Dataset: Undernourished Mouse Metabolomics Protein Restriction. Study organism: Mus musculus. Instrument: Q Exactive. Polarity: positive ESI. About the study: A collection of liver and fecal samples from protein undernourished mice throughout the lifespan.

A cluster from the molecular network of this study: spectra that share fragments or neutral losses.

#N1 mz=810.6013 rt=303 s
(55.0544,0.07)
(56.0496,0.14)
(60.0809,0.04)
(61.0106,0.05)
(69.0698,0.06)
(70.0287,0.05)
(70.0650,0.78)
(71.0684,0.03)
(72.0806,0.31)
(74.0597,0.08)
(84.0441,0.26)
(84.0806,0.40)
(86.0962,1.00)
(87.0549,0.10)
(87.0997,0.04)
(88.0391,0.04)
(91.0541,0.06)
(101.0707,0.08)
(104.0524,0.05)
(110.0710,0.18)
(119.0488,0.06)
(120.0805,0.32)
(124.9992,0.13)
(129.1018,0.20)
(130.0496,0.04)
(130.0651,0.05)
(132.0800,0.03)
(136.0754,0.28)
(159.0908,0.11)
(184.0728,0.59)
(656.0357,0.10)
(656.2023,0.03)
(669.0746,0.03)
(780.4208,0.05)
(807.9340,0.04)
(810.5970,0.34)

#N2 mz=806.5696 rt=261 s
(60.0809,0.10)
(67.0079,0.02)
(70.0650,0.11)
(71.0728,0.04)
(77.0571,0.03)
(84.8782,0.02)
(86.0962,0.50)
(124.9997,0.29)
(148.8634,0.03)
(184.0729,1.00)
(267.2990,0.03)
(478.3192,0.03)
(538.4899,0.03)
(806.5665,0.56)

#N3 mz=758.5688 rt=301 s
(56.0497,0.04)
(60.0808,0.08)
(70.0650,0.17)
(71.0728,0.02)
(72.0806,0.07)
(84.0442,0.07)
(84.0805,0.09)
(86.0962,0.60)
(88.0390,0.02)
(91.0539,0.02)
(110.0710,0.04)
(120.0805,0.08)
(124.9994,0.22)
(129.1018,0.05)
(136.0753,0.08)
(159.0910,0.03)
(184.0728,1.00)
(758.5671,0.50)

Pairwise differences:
N1 - N3: 52.0325 (+C4H4)
N2 - N3: 48.0009 (+C4)

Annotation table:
N1: phosphatidylcholine; PC 38:4; C46H84NO8P; [M+H]+.
N3: Assigned ions: 184.0728 C5H15NO4P+, 124.9994 C2H6O4P+, 86.0962 C5H12N+, 84.0805 C5H10N+, 70.0650 C4H8N+, 60.0808 C3H10N+. phosphatidylcholine; PC 34:2; C42H80NO8P; [M+H]+.
N2: Lipid: PC 38:6 (C46H80NO8P, [M+H]+).
